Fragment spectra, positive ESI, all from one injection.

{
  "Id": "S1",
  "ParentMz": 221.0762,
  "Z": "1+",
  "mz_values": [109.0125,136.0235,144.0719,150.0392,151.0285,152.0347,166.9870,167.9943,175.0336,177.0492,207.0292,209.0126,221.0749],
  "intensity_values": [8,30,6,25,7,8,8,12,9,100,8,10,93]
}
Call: 2-(4-Morpholinyl)benzothiazole, c1ccc2sc(N3CCOCC3)nc2c1; C11H12N2OS, [M+H]+. No standard was run. Elutes at 330 s.
Possible structures for C11H12N2OS [M+H]+ (probability): 2-(4-Morpholinyl)benzothiazole, c1ccc2sc(N3CCOCC3)nc2c1 (0.90) | none of these (0.10)
Peak formulas, by exact mass: 221.0749: C11H13N2OS+ precursor | 177.0492: C9H9N2S+ | 175.0336: C9H7N2S+ | 150.0392: C8H8NS+ | 136.0235: C7H6NS+ | 109.0125: C6H5S+

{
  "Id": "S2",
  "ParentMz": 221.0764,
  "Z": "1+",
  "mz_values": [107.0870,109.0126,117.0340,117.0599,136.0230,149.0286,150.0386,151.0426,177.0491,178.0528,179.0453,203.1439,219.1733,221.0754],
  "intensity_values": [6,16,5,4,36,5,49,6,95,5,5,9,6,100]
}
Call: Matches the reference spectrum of 2-(4-Morpholinyl)benzothiazole. Formula C11H12N2OS, ion [M+H]+, structure c1ccc2sc(N3CCOCC3)nc2c1. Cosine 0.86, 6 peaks. Elutes at 311 s.
Peak formulas, by exact mass: 221.0754: C11H13N2OS+ precursor | 177.0491: C9H9N2S+ | 150.0386: C8H8NS+ | 136.0230: C7H6NS+ | 109.0126: C6H5S+

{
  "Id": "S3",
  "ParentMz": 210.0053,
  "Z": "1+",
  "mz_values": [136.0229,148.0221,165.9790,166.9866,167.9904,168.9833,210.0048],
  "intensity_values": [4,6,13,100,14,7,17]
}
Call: Ion formula probably C9H8NOS2+. This ion alone may not settle the call. Elutes at 259 s.
Peak formulas, by exact mass: 210.0048: C9H8NOS2+ precursor | 166.9866: C7H5NS2+• | 165.9790: C7H4NS2+ | 148.0221: C8H6NS+ | 136.0229: C7H6NS+

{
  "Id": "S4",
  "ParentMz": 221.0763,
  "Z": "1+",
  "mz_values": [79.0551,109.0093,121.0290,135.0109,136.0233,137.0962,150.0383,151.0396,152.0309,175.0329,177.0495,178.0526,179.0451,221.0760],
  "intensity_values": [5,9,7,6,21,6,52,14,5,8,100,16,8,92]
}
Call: [M+H]+, C11H12N2OS, c1ccc2sc(N3CCOCC3)nc2c1, 2-(4-Morpholinyl)benzothiazole [level 2]. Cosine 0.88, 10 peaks. Elutes at 315 s.
Peak formulas, by exact mass: 221.0760: C11H13N2OS+ precursor | 177.0495: C9H9N2S+ | 175.0329: C9H7N2S+ | 150.0383: C8H8NS+ | 136.0233: C7H6NS+

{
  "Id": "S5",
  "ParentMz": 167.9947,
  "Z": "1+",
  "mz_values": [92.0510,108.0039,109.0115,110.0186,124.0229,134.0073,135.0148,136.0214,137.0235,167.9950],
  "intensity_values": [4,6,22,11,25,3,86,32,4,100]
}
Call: [M+H]+, C7H5NS2, S=c1[nH]c2ccccc2s1, 2-Mercaptobenzothiazole [level 2]. Elutes at 262 s.
Peak formulas, by exact mass: 167.9950: C7H6NS2+ precursor | 135.0148: C7H5NS+• | 134.0073: C7H4NS+ | 124.0229: C6H6NS+ | 110.0186: C6H6S+• | 109.0115: C6H5S+ | 92.0510: C6H6N+

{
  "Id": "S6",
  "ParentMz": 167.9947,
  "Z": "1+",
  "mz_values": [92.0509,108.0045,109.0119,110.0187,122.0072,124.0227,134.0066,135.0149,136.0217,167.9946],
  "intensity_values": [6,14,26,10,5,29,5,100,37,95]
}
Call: [M+H]+, C7H5NS2, c12ccccc1[nH]c(=S)s2, 2-Mercaptobenzothiazole [level 2]. Elutes at 269 s.
Peak formulas, by exact mass: 167.9946: C7H6NS2+ precursor | 136.0217: C7H6NS+ | 135.0149: C7H5NS+• | 134.0066: C7H4NS+ | 124.0227: C6H6NS+ | 109.0119: C6H5S+ | 108.0045: C6H4S+• | 92.0509: C6H6N+

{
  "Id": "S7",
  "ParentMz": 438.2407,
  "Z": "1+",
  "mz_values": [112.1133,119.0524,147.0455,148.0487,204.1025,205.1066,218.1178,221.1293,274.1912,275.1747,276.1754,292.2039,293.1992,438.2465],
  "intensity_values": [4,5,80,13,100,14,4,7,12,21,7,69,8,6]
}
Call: [M+H]+, C25H31N3O4, c1cc(O)ccc1C=CC(=O)NCCCNCCCCNC(=O)C=Cc1ccc(O)cc1, Dicoumaroyl Spermidine [level 2]. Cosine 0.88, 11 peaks. Elutes at 228 s.
Peak formulas, by exact mass: 438.2465: C25H32N3O4+ precursor | 292.2039: C16H26N3O2+ | 221.1293: C12H17N2O2+ | 204.1025: C12H14NO2+ | 147.0455: C9H7O2+ coumaroyl acylium

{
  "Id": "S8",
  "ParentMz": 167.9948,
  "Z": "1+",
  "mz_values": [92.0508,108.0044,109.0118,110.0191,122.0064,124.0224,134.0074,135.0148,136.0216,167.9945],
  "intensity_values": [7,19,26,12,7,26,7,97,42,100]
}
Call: [M+H]+, C7H5NS2, c1cccc2[nH]c(=S)sc12, 2-Mercaptobenzothiazole [level 2]. Elutes at 270 s.
Peak formulas, by exact mass: 167.9945: C7H6NS2+ precursor | 135.0148: C7H5NS+• | 134.0074: C7H4NS+ | 124.0224: C6H6NS+ | 110.0191: C6H6S+• | 109.0118: C6H5S+ | 108.0044: C6H4S+• | 92.0508: C6H6N+

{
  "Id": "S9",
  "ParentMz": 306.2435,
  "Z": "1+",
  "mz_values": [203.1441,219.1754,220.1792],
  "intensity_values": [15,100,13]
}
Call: The ion is C19H32NO2+. Class: Benzene and substituted derivatives. Elutes at 306 s.
Peak formulas, by exact mass: 219.1754: C15H23O+ | 203.1441: C14H19O+

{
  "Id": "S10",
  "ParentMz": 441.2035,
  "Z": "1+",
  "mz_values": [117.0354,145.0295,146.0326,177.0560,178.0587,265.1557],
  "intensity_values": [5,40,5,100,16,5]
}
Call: Tentative: Diferuloyl putrescine (C24H28N2O6, [M+H]+), c1cc(C=CC(=O)NCCCCNC(=O)C=Cc2ccc(O)c(OC)c2)cc(OC)c1O, or a close isomer. Elutes at 275 s.
Peak formulas, by exact mass: 265.1557: C14H21N2O3+ | 177.0560: C10H9O3+ | 145.0295: C9H5O2+ | 117.0354: C8H5O+

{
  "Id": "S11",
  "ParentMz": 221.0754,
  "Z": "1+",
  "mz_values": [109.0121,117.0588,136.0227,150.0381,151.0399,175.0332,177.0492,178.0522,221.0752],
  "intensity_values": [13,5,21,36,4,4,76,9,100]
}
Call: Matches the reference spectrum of 2-(4-Morpholinyl)benzothiazole. Formula C11H12N2OS, ion [M+H]+, structure c1ccc2sc(N3CCOCC3)nc2c1. Elutes at 278 s.
Peak formulas, by exact mass: 221.0752: C11H13N2OS+ precursor | 177.0492: C9H9N2S+ | 175.0332: C9H7N2S+ | 150.0381: C8H8NS+ | 136.0227: C7H6NS+

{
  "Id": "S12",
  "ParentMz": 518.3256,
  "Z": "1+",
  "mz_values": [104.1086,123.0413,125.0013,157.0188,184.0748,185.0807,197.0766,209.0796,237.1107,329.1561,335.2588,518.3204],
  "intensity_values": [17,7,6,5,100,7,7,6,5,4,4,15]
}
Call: LPC 18:3, C26H48NO7P, [M+H]+; lysophosphatidylcholine by its class-specific fragments. Elutes at 391 s.
Peak formulas, by exact mass: 329.1561: C16H26O5P+ | 184.0748: C5H15NO4P+ | 125.0013: C2H6O4P+ | 104.1086: C5H14NO+

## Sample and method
Source given for the study: food metagenome
MS platform: maXis
Extract: ethanol
Material: food and beverage
Method: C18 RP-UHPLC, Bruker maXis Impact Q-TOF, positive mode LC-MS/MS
Dataset: Global Foodomics dataset 3500
Tags: food
